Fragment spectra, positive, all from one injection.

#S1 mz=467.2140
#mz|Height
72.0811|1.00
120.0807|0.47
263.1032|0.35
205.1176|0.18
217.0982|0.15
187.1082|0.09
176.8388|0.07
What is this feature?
C21H31N4O8+; most likely C21H30N4O8 as [M+H]+. No structure assigned. Class: Polypeptides. (p = 0.99). RT = 2.2 min.
Peak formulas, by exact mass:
- 72.0811 = C4H10N+
- 120.0807 = C8H10N+
- 187.1082 = C8H15N2O3+
- 205.1176 = C8H17N2O4+
- 217.0982 = C12H13N2O2+
- 263.1032 = C13H15N2O4+
Possible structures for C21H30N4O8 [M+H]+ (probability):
- 0.15 CC(C)C(NC(=O)C(CC(=O)O)NC(=O)C(N)Cc1ccccc1)C(=O)NC(CO)C(=O)O (in silico)
- 0.05 CC(C)C(NC(=O)C(Cc1ccccc1)NC(=O)C(N)CC(=O)O)C(=O)NC(CO)C(=O)O (in silico)
- 0.80 other

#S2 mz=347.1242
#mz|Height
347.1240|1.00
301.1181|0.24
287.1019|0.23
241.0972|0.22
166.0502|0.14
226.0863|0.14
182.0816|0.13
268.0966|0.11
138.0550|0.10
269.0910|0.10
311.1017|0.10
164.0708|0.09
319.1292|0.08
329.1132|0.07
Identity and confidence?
C17H19N2O6+; most likely C17H18N2O6 as [M+H]+. No structure assigned. (p = 0.81). RT = 2.7 min.
Peak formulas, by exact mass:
- 138.0550 = C7H8NO2+
- 164.0708 = C9H10NO2+
- 166.0502 = C8H8NO3+
- 182.0816 = C9H12NO3+
- 226.0863 = C14H12NO2+
- 241.0972 = C14H13N2O2+
- 268.0966 = C16H14NO3+
- 287.1019 = C15H15N2O4+
- 301.1181 = C16H17N2O4+
- 311.1017 = C17H15N2O4+
- 319.1292 = C16H19N2O5+
- 329.1132 = C17H17N2O5+
- 347.1240 = precursor

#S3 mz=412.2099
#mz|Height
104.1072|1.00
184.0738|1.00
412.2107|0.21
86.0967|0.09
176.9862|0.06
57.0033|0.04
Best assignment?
C17H35NO8P+; most likely C17H34NO8P as [M+H]+. No structure assigned. Class: Glycerophospholipids. (p = 0.96). RT = 2.7 min.
Peak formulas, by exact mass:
- 86.0967 = C5H12N+
- 104.1072 = C5H14NO+
- 184.0738 = C5H15NO4P+
- 412.2107 = precursor

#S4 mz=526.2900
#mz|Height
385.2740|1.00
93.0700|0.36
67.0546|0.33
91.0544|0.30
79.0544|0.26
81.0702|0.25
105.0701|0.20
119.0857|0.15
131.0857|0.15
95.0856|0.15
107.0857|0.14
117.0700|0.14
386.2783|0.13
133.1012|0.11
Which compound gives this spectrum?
Ion formula C27H45NO7P+; adduct and structure open. Class: Glycerophospholipids. (p = 1.00). RT = 5.9 min.
Peak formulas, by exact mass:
- 67.0546 = C5H7+
- 79.0544 = C6H7+
- 81.0702 = C6H9+
- 91.0544 = C7H7+
- 93.0700 = C7H9+
- 95.0856 = C7H11+
- 105.0701 = C8H9+
- 107.0857 = C8H11+
- 117.0700 = C9H9+
- 119.0857 = C9H11+
- 131.0857 = C10H11+
- 133.1012 = C10H13+
- 385.2740 = C25H37O3+

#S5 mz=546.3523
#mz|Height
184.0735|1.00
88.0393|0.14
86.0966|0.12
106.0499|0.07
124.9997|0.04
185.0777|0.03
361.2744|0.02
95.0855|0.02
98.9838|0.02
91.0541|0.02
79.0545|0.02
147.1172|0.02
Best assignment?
Ion formula C28H53NO7P+; adduct and structure open. Class: Glycerophospholipids. (p = 0.99). RT = 6.2 min.
Peak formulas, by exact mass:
- 86.0966 = C5H12N+
- 88.0393 = C3H6NO2+
- 106.0499 = C3H8NO3+
- 184.0735 = C5H15NO4P+

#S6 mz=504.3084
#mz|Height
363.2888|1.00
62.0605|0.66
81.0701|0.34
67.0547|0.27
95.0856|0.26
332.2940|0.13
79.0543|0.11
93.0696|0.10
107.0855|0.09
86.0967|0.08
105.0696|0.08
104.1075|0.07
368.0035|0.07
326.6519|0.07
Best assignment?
Ion formula C25H47NO7P+; adduct and structure open. Class: Glycerophospholipids. (p = 1.00). RT = 6.2 min.
Peak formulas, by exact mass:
- 62.0605 = C2H8NO+
- 67.0547 = C5H7+
- 79.0543 = C6H7+
- 81.0701 = C6H9+
- 86.0967 = C5H12N+
- 93.0696 = C7H9+
- 95.0856 = C7H11+
- 104.1075 = C5H14NO+
- 105.0696 = C8H9+
- 107.0855 = C8H11+
- 332.2940 = C22H38NO+
- 363.2888 = C23H39O3+

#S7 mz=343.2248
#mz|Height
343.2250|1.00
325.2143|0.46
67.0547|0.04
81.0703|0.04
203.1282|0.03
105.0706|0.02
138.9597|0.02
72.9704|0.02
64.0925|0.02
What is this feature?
C20H32NaO3+; most likely C20H32O3 as [M+Na]+. No structure assigned. Class: Prenol lipids. (p = 0.94). RT = 6.6 min.
Peak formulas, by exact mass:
- 67.0547 = C5H7+
- 81.0703 = C6H9+
- 105.0706 = C8H9+
- 325.2143 = C20H30NaO2+
- 343.2250 = precursor

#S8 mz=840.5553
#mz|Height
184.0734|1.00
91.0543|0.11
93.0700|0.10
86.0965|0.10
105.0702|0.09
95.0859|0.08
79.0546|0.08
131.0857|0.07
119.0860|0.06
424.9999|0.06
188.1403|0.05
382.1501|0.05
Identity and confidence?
Precursor ion composition C49H79NO8P+; no structure assigned. RT = 7.9 min.
Peak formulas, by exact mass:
- 79.0546 = C6H7+
- 86.0965 = C5H12N+
- 91.0543 = C7H7+
- 93.0700 = C7H9+
- 95.0859 = C7H11+
- 105.0702 = C8H9+
- 119.0860 = C9H11+
- 131.0857 = C10H11+
- 184.0734 = C5H15NO4P+

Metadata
Organism: Mus musculus
Acquired on: Q Exactive
Preparation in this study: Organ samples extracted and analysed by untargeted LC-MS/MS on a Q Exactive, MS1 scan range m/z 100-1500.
Material: heart
Sex: female
Data set: ABX 3D Mouse Plates 22-28
Accession: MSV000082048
